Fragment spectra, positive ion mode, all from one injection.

{"SpectrumId": "S1", "ParentMz": 349.0855, "Z": "1+", "mz_array": [70.0653, 114.0008, 134.0602, 137.0056, 160.0426, 165.0658, 178.0317, 208.0423, 211.0712, 234.0219], "intensity_array": [11, 100, 13, 10, 8, 17, 9, 7, 9, 12], "assignment": ["C4H8N+", "C4H4NOS+", "C8H8NO+", "C7H5OS+", "C6H10NO2S+ loss of C10H7NO3", "C8H9N2O2+ loss of C8H8O3S", "C9H8NOS+ loss of C7H9NO4", "C10H10NO2S+ loss of C6H7NO3", "C9H11N2O4+ loss of C7H6OS", "C11H8NO3S+ loss of C5H9NO2"]}
Call: Likely formula C16H16N2O5S ([M+H]+, ion C16H17N2O5S+). Likely class: Peptidomimetics. Eluted at 31 s.

{"SpectrumId": "S2", "ParentMz": 366.1120, "Z": "1+", "mz_array": [70.0654, 114.0007, 134.0596, 160.0427, 180.0474, 190.0505, 208.0423, 211.0709, 234.0220, 349.0851], "intensity_array": [8, 100, 14, 11, 5, 5, 16, 5, 5, 5], "assignment": ["C4H8N+", "C4H4NOS+", "C8H8NO+", "C6H10NO2S+", "C9H10NOS+ loss of C7H10N2O4", "C10H8NO3+ loss of C6H12N2O2S", "C10H10NO2S+ loss of C6H10N2O3", "C9H11N2O4+ loss of C7H9NOS", "C11H8NO3S+ loss of C5H12N2O2", "C16H17N2O5S+ loss of NH3"]}
Call: [M+H]+ of Amoxicillin (C16H19N3O5S); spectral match. CC1(C)SC2C(NC(=O)C(N)c3ccc(O)cc3)C(=O)N2C1C(=O)O A positional isomer or stereoisomer could give the same spectrum. (Lactams). Eluted at 43 s.

{"SpectrumId": "S3", "ParentMz": 349.0855, "Z": "1+", "mz_array": [70.0654, 114.0007, 134.0598, 137.0056, 165.0654, 178.0315, 180.0475, 208.0422, 211.0712, 234.0213], "intensity_array": [10, 100, 15, 9, 18, 8, 8, 8, 12, 11], "assignment": ["C4H8N+", "C4H4NOS+", "C8H8NO+", "C7H5OS+", "C8H9N2O2+ loss of C8H8O3S", "C9H8NOS+ loss of C7H9NO4", "C9H10NOS+ loss of C7H7NO4", "C10H10NO2S+ loss of C6H7NO3", "C9H11N2O4+ loss of C7H6OS", "C11H8NO3S+ loss of C5H9NO2"]}
Call: Likely formula C16H16N2O5S ([M+H]+, ion C16H17N2O5S+). Likely class: Peptidomimetics. Eluted at 52 s.

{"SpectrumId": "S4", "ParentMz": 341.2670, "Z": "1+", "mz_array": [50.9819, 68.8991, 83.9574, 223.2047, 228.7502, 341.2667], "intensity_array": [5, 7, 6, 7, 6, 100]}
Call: No confident match or formula. Eluted at 354 s.

{"SpectrumId": "S5", "ParentMz": 512.5040, "Z": "1+", "mz_array": [70.0653, 88.0757, 102.0913, 165.8564, 228.2323, 256.2633, 283.2627, 311.2958, 383.3800, 512.5032], "intensity_array": [6, 14, 12, 4, 9, 100, 91, 6, 5, 88], "assignment": ["C4H8N+", "C4H10NO+", "C5H12NO+", "", "C14H30NO+", "C16H34NO+", "C18H35O2+", "", "", "C32H66NO3+ precursor"]}
Call: The ion is C32H66NO3+. Eluted at 378 s.

{"SpectrumId": "S6", "ParentMz": 198.1279, "Z": "1+", "mz_array": [74.9377, 91.0542, 96.0427, 106.0648, 115.9642, 133.9747, 156.9913, 181.1006, 185.1447, 198.1278], "intensity_array": [4, 100, 2, 4, 41, 21, 3, 7, 2, 13], "assignment": ["", "C7H7+ loss of C7H9N", "", "", "", "", "", "C14H13+ loss of NH3", "", "C14H16N+ precursor"]}
Call: The ion is C14H16N+. Likely class: Benzene and substituted derivatives. Eluted at 392 s.

{"SpectrumId": "S7", "ParentMz": 316.2850, "Z": "1+", "mz_array": [50.0387, 70.0652, 87.0441, 88.0756, 102.0912, 256.2633, 316.2844], "intensity_array": [4, 5, 79, 14, 12, 56, 100], "assignment": ["", "C4H8N+", "C4H7O2+", "C4H10NO+", "C5H12NO+", "C16H34NO+ loss of C2H4O2", "C18H38NO3+ precursor"]}
Call: Likely formula C18H37NO3 ([M+H]+, ion C18H38NO3+). Eluted at 392 s.
Possible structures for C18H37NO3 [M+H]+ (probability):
2-[dodecyl(2-hydroxyethyl)amino]ethyl acetate, CCCCCCCCCCCCN(CCO)CCOC(C)=O: 0.52
other: 0.48

{"SpectrumId": "S8", "ParentMz": 512.5043, "Z": "1+", "mz_array": [57.0703, 88.0758, 102.0914, 228.2326, 256.2634, 256.8850, 274.2751, 283.2628, 311.2949, 512.5035], "intensity_array": [4, 10, 10, 11, 95, 4, 8, 81, 4, 100], "assignment": ["C4H9+", "C4H10NO+", "C5H12NO+", "C14H30NO+", "C16H34NO+", "", "", "C18H35O2+", "C20H39O2+", "C32H66NO3+ precursor"]}
Call: The ion is C32H66NO3+. Eluted at 399 s.

{"SpectrumId": "S9", "ParentMz": 165.1137, "Z": "1+", "mz_array": [59.0608, 66.0341, 83.0605, 84.8641, 107.0603, 115.9640, 124.0869, 142.9669, 148.0868, 165.1133], "intensity_array": [8, 3, 20, 5, 48, 3, 100, 6, 60, 39], "assignment": ["C2H7N2+ loss of C6H6N2", "", "C4H7N2+ loss of C4H6N2", "", "C6H7N2+ loss of C2H6N2", "", "C6H10N3+ loss of C2H3N", "", "C8H10N3+ loss of NH3", "C8H13N4+ precursor"]}
Call: The ion is C8H13N4+. Eluted at 414 s.

{"SpectrumId": "S10", "ParentMz": 512.5042, "Z": "1+", "mz_array": [57.0703, 71.0856, 88.0758, 102.0910, 228.2330, 256.2632, 274.2737, 283.2632, 311.2957, 512.5038], "intensity_array": [6, 5, 12, 12, 8, 86, 10, 81, 10, 100], "assignment": ["C4H9+", "C5H11+", "C4H10NO+", "C5H12NO+", "C14H30NO+", "C16H34NO+", "C16H36NO2+", "C18H35O2+", "", "C32H66NO3+ precursor"]}
Call: The ion is C32H66NO3+. Eluted at 419 s.

{"SpectrumId": "S11", "ParentMz": 165.1137, "Z": "1+", "mz_array": [59.0608, 83.0604, 107.0603, 124.0869, 148.0868, 165.1139], "intensity_array": [6, 18, 27, 100, 34, 28], "assignment": ["C2H7N2+ loss of C6H6N2", "C4H7N2+ loss of C4H6N2", "C6H7N2+ loss of C2H6N2", "C6H10N3+ loss of C2H3N", "C8H10N3+ loss of NH3", "C8H13N4+ precursor"]}
Call: The ion is C8H13N4+. Eluted at 424 s.

{"SpectrumId": "S12", "ParentMz": 512.5044, "Z": "1+", "mz_array": [57.0703, 86.9451, 88.0757, 102.0912, 228.2335, 256.2633, 283.2634, 311.2934, 487.9527, 512.5033], "intensity_array": [6, 6, 14, 12, 11, 94, 91, 11, 7, 100], "assignment": ["C4H9+", "", "C4H10NO+", "C5H12NO+", "", "C16H34NO+", "C18H35O2+", "C20H39O2+", "", "C32H66NO3+ precursor"]}
Call: The ion is C32H66NO3+. Eluted at 429 s.

{"SpectrumId": "S13", "ParentMz": 165.1136, "Z": "1+", "mz_array": [59.0608, 83.0605, 107.0603, 124.0869, 148.0867, 165.1134], "intensity_array": [3, 12, 18, 100, 18, 15], "assignment": ["", "C4H7N2+ loss of C4H6N2", "C6H7N2+ loss of C2H6N2", "C6H10N3+ loss of C2H3N", "C8H10N3+ loss of NH3", "C8H13N4+ precursor"]}
Call: The ion is C8H13N4+. Eluted at 435 s.

{"SpectrumId": "S14", "ParentMz": 316.2848, "Z": "1+", "mz_array": [87.0442, 88.0756, 203.0289, 256.2632, 258.9712, 316.2840], "intensity_array": [67, 10, 6, 51, 6, 100], "assignment": ["C4H7O2+", "C4H10NO+", "", "C16H34NO+ loss of C2H4O2", "", "C18H38NO3+ precursor"]}
Call: The ion is C18H38NO3+. Eluted at 513 s.
Possible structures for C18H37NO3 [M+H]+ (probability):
2-[dodecyl(2-hydroxyethyl)amino]ethyl acetate, CCCCCCCCCCCCN(CCO)CCOC(C)=O: 0.29
other: 0.71

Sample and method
Mass spectrometer: Q Exactive
Material: drug tablet or capsule
Extract: methanol-water (1:1)
Method: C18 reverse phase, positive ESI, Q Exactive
Treatment: Amoxicillin
Drug class: beta-lactam
Title: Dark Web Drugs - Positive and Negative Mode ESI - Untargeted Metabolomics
